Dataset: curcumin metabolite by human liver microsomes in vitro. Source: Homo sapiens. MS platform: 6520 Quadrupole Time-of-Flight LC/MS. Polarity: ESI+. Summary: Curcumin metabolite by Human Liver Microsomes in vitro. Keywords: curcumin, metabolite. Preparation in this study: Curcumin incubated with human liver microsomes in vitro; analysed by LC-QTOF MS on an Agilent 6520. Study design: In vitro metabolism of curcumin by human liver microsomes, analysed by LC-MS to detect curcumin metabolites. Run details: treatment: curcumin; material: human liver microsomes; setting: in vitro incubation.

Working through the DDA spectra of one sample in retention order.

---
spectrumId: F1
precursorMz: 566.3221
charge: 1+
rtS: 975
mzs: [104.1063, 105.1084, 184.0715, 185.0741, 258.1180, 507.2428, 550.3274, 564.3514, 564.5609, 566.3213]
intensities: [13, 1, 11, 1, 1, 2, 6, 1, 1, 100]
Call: Ion formula C28H50NNaO7P+; adduct and structure open. Class: Glycerophospholipids. This ion alone may not settle the call.
Peak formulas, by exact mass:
  566.3213 C28H50NNaO7P+ precursor
  104.1063 C5H14NO+

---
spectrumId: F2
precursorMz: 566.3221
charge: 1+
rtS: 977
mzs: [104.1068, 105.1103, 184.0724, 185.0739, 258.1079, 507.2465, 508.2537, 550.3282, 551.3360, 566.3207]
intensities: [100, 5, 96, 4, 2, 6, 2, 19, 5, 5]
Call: Ion formula C28H50NNaO7P+; adduct and structure open. This ion alone may not settle the call.
Peak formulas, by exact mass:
  566.3207 C28H50NNaO7P+ precursor
  507.2465 C25H41NaO7P+ (loss of C3H9N)
  104.1068 C5H14NO+

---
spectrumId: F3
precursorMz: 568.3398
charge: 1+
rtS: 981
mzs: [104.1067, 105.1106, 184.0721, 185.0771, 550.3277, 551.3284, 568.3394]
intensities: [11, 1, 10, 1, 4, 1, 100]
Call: Lipid: LPC 22:6 (C30H50NO7P, [M+H]+).
Peak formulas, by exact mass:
  568.3394 C30H51NO7P+ precursor
  550.3277 C30H49NO6P+ (loss of H2O)
  104.1067 C5H14NO+

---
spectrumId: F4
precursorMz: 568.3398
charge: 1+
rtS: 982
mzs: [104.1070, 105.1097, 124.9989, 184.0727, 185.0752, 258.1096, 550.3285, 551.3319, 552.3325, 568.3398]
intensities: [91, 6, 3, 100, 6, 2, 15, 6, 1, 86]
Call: Fragments are those of a lysophosphatidylcholine. Mass fits LPC 22:6, C30H50NO7P, as [M+H]+.
Peak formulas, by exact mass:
  568.3398 C30H51NO7P+ precursor
  550.3285 C30H49NO6P+ (loss of H2O)
  104.1070 C5H14NO+

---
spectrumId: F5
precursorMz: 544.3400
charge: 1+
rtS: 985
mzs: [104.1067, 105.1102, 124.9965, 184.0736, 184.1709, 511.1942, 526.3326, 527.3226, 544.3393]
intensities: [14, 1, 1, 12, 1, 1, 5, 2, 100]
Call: [M+H]+ of LPC 20:4, C28H50NO7P (rule-based lipid annotation).
Peak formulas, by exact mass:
  544.3393 C28H51NO7P+ precursor
  104.1067 C5H14NO+

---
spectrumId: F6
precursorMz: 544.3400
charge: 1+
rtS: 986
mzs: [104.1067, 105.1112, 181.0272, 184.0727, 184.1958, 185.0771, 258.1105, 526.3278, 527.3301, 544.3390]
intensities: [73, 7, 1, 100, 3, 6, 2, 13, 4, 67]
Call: Lipid: LPC 20:4 (C28H50NO7P, [M+H]+).
Peak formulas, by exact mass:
  544.3390 C28H51NO7P+ precursor
  526.3278 C28H49NO6P+ (loss of H2O)
  104.1067 C5H14NO+

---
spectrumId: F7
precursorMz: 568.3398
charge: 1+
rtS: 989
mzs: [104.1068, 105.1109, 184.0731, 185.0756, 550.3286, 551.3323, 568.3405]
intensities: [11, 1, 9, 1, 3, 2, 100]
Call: Fragments are those of a lysophosphatidylcholine. Mass fits LPC 22:6, C30H50NO7P, as [M+H]+.
Peak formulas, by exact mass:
  568.3405 C30H51NO7P+ precursor
  550.3286 C30H49NO6P+ (loss of H2O)
  104.1068 C5H14NO+

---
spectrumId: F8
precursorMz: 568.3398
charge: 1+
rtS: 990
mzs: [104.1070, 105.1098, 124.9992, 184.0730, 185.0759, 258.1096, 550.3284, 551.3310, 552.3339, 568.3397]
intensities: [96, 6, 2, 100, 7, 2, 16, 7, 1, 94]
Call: Lipid: LPC 22:6 (C30H50NO7P, [M+H]+). Double-bond position and branching are not determined.
Peak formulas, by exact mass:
  568.3397 C30H51NO7P+ precursor
  550.3284 C30H49NO6P+ (loss of H2O)
  104.1070 C5H14NO+
